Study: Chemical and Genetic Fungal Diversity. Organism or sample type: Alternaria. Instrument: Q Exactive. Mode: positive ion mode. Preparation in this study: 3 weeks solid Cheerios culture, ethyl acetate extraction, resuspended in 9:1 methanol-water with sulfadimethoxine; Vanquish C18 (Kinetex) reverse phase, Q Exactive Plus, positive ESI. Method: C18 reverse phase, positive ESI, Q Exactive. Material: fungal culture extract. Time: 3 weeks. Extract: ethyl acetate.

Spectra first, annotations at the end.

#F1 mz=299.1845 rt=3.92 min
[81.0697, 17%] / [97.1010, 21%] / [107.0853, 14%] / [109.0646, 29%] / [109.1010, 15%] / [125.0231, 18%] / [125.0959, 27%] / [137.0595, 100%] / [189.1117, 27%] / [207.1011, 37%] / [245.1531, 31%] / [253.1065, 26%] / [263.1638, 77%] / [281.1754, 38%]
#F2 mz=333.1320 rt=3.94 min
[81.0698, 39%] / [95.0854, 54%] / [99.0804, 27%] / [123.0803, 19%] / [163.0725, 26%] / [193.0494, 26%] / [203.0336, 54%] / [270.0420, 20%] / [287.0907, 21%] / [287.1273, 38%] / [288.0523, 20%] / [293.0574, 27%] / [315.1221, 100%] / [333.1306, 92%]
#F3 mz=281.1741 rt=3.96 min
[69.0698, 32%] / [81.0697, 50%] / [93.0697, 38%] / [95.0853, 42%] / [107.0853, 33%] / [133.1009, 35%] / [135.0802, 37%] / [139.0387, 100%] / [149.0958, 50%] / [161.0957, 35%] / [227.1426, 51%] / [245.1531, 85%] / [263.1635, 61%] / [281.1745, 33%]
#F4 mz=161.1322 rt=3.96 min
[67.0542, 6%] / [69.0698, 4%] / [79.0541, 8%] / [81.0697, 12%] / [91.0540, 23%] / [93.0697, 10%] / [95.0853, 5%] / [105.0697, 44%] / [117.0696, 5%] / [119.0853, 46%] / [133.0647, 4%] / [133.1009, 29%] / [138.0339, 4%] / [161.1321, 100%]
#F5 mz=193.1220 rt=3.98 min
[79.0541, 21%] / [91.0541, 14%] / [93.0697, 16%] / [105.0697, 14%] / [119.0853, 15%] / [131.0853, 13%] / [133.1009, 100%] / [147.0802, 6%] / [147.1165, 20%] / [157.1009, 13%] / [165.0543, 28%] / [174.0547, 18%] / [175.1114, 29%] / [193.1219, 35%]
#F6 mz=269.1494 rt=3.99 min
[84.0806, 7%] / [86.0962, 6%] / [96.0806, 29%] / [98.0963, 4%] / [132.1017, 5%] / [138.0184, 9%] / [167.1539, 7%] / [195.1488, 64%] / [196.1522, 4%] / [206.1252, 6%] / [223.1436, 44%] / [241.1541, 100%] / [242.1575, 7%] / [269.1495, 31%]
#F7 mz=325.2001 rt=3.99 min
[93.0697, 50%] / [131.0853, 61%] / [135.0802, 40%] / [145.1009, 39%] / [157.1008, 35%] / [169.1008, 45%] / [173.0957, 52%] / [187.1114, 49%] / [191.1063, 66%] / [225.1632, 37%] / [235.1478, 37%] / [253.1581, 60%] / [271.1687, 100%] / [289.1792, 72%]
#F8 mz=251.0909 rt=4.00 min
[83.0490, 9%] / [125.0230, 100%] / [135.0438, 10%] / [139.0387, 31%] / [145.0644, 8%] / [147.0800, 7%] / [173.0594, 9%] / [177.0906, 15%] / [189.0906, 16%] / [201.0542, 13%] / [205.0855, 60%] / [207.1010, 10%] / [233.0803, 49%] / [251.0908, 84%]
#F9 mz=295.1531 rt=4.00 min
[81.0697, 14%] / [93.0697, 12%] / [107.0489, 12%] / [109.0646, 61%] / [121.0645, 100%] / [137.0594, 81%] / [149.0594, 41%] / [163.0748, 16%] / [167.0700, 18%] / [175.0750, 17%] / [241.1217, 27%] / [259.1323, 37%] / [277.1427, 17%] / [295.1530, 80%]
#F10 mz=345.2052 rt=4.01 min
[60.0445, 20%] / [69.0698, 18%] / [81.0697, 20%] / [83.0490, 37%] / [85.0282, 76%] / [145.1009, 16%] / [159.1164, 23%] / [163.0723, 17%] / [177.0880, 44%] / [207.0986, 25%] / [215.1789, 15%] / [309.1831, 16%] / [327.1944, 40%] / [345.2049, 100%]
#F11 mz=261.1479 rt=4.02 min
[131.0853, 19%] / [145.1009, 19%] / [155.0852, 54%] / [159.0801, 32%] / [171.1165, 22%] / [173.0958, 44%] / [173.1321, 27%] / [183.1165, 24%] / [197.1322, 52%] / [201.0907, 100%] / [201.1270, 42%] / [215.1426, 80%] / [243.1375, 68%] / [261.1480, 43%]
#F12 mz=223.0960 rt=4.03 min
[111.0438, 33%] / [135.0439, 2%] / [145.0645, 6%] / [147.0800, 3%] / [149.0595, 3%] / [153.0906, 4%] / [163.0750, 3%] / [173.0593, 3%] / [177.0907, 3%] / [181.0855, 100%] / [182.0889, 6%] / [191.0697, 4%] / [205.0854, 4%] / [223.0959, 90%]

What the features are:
F1 (299.1845): The ion is C16H27O5+.
Assigned peaks: 81.0697 = C6H9+ | 97.1010 = C7H13+ | 107.0853 = C8H11+ loss of C8H16O5 | 109.0646 = C7H9O+ loss of C9H18O4 | 109.1010 = C8H13+ loss of C8H14O5 | 125.0231 = C6H5O3+ loss of C10H22O2 | 125.0959 = C8H13O+ loss of C8H14O4 | 137.0595 = C8H9O2+ loss of C8H18O3 | 189.1117 = C9H17O4+ loss of C7H10O | 245.1531 = C16H21O2+ loss of 3 H2O | 263.1638 = C16H23O3+ loss of 2 H2O
F2 (333.1320): Not annotated.
F3 (281.1741): The ion is C16H25O4+. Co-elutes with F1, which gives this ion as a fragment: possibly formed in the source.
Assigned peaks: 69.0698 = C5H9+ | 81.0697 = C6H9+ | 93.0697 = C7H9+ loss of C9H16O4 | 95.0853 = C7H11+ loss of C9H14O4 | 107.0853 = C8H11+ loss of C8H14O4 | 133.1009 = C10H13+ loss of C6H12O4 | 135.0802 = C9H11O+ loss of C7H14O3 | 139.0387 = C7H7O3+ loss of C9H18O | 149.0958 = C10H13O+ loss of C6H12O3 | 161.0957 = C11H13O+ loss of C5H12O3 | 227.1426 = C16H19O+ loss of 3 H2O | 245.1531 = C16H21O2+ loss of 2 H2O | 263.1635 = C16H23O3+ loss of H2O | 281.1745 = C16H25O4+ precursor
F4 (161.1322): The ion is C12H17+.
Assigned peaks: 67.0542 = C5H7+ loss of C7H10 | 69.0698 = C5H9+ loss of C7H8 | 79.0541 = C6H7+ loss of C6H10 | 81.0697 = C6H9+ loss of C6H8 | 91.0540 = C7H7+ loss of C5H10 | 93.0697 = C7H9+ loss of C5H8 | 95.0853 = C7H11+ loss of C5H6 | 105.0697 = C8H9+ loss of C4H8 | 117.0696 = C9H9+ loss of C3H8 | 119.0853 = C9H11+ loss of C3H6 | 133.1009 = C10H13+ loss of C2H4 | 161.1321 = C12H17+ precursor
F5 (193.1220): The ion is C12H17O2+. Estimated probability 1.00.
Assigned peaks: 79.0541 = C6H7+ loss of C6H10O2 | 91.0541 = C7H7+ loss of C5H10O2 | 93.0697 = C7H9+ loss of C5H8O2 | 105.0697 = C8H9+ loss of C4H8O2 | 119.0853 = C9H11+ loss of C3H6O2 | 131.0853 = C10H11+ loss of C2H6O2 | 133.1009 = C10H13+ loss of C2H4O2 | 147.0802 = C10H11O+ loss of C2H6O | 147.1165 = C11H15+ loss of CH2O2 | 157.1009 = C12H13+ loss of 2 H2O | 175.1114 = C12H15O+ loss of H2O | 193.1219 = C12H17O2+ precursor
F6 (269.1494): The ion is C13H21N2O4+. Estimated probability 0.97.
Assigned peaks: 84.0806 = C5H10N+ loss of C8H11NO4 | 86.0962 = C5H12N+ loss of C8H9NO4 | 96.0806 = C6H10N+ loss of C7H11NO4 | 132.1017 = C6H14NO2+ loss of C7H7NO2 | 138.0184 = C6H4NO3+ loss of C7H17NO | 167.1539 = C10H19N2+ loss of C3H2O4 | 195.1488 = C11H19N2O+ loss of C2H2O3 | 223.1436 = C12H19N2O2+ loss of CH2O2 | 241.1541 = C12H21N2O3+ loss of CO | 269.1495 = C13H21N2O4+ precursor
F7 (325.2001): C18H29O5+; most likely C18H28O5 as [M+H]+. No structure assigned.
Assigned peaks: 93.0697 = C7H9+ | 131.0853 = C10H11+ loss of C8H18O5 | 135.0802 = C9H11O+ loss of C9H18O4 | 145.1009 = C11H13+ loss of C7H16O5 | 157.1008 = C12H13+ loss of C6H16O5 | 169.1008 = C13H13+ loss of C5H16O5 | 173.0957 = C12H13O+ loss of C6H16O4 | 191.1063 = C12H15O2+ loss of C6H14O3 | 225.1632 = C17H21+ loss of CH8O5 | 235.1478 = C18H19+ loss of H10O5 | 253.1581 = C18H21O+ loss of H8O4 | 271.1687 = C18H23O2+ loss of 3 H2O | 289.1792 = C18H25O3+ loss of 2 H2O
F8 (251.0909): C13H15O5+; most likely C13H14O5 as [M+H]+. No structure assigned. Estimated probability 0.98.
Assigned peaks: 83.0490 = C5H7O+ loss of C8H8O4 | 125.0230 = C6H5O3+ loss of C7H10O2 | 135.0438 = C8H7O2+ loss of C5H8O3 | 139.0387 = C7H7O3+ loss of C6H8O2 | 145.0644 = C10H9O+ loss of C3H6O4 | 147.0800 = C10H11O+ loss of C3H4O4 | 173.0594 = C11H9O2+ loss of C2H6O3 | 177.0906 = C11H13O2+ loss of C2H2O3 | 189.0906 = C12H13O2+ loss of CH2O3 | 201.0542 = C12H9O3+ loss of CH6O2 | 205.0855 = C12H13O3+ loss of CH2O2 | 207.1010 = C12H15O3+ loss of CO2 | 233.0803 = C13H13O4+ loss of H2O | 251.0908 = C13H15O5+ precursor
Possible structures for C13H14O5 [M+H]+ (probability): 0.07 COc1cc(C(C)=CC(C)=CC(=O)O)oc(=O)c1 (in silico) | 0.03 COc1cc(C2(C)CC(O)=CC=C2O)oc(=O)c1 | 0.90 none of these
F9 (295.1531): The ion is C16H23O5+.
Assigned peaks: 81.0697 = C6H9+ | 93.0697 = C7H9+ | 107.0489 = C7H7O+ loss of C9H16O4 | 109.0646 = C7H9O+ loss of C9H14O4 | 121.0645 = C8H9O+ loss of C8H14O4 | 137.0594 = C8H9O2+ loss of C8H14O3 | 149.0594 = C9H9O2+ loss of C7H14O3 | 163.0748 = C10H11O2+ loss of C6H12O3 | 167.0700 = C9H11O3+ loss of C7H12O2 | 175.0750 = C11H11O2+ loss of C5H12O3 | 241.1217 = C16H17O2+ loss of 3 H2O | 259.1323 = C16H19O3+ loss of 2 H2O | 277.1427 = C16H21O4+ loss of H2O | 295.1530 = C16H23O5+ precursor
F10 (345.2052): The ion is C21H29O4+. Estimated probability 1.00.
Assigned peaks: 69.0698 = C5H9+ | 81.0697 = C6H9+ | 83.0490 = C5H7O+ | 85.0282 = C4H5O2+ | 145.1009 = C11H13+ | 159.1164 = C12H15+ loss of C9H14O4 | 215.1789 = C16H23+ loss of C5H6O4 | 327.1944 = C21H27O3+ loss of H2O | 345.2049 = C21H29O4+ precursor
F11 (261.1479): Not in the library, but it fragments like Terrecyclic Acid (C=C1C(=O)CC2C3CCC(C(=O)O)C12CC3(C)C) offset by +12.0000 = +C. That gives C16H20O3 ([M+H]+). The link is tentative.
Assigned peaks: 131.0853 = C10H11+ loss of C6H10O3 | 145.1009 = C11H13+ loss of C5H8O3 | 155.0852 = C12H11+ loss of C4H10O3 | 159.0801 = C11H11O+ loss of C5H10O2 | 171.1165 = C13H15+ loss of C3H6O3 | 173.0958 = C12H13O+ loss of C4H8O2 | 173.1321 = C13H17+ loss of C3H4O3 | 183.1165 = C14H15+ loss of C2H6O3 | 197.1322 = C15H17+ loss of CH2O2 + H2O | 201.1270 = C14H17O+ loss of C2H4O2 | 215.1426 = C15H19O+ loss of CH2O2 | 243.1375 = C16H19O2+ loss of H2O | 261.1480 = C16H21O3+ precursor
F12 (223.0960): The ion is C12H15O4+. Estimated probability 1.00.
Assigned peaks: 111.0438 = C6H7O2+ loss of C6H8O2 | 145.0645 = C10H9O+ loss of C2H6O3 | 181.0855 = C10H13O3+ loss of C2H2O | 223.0959 = C12H15O4+ precursor
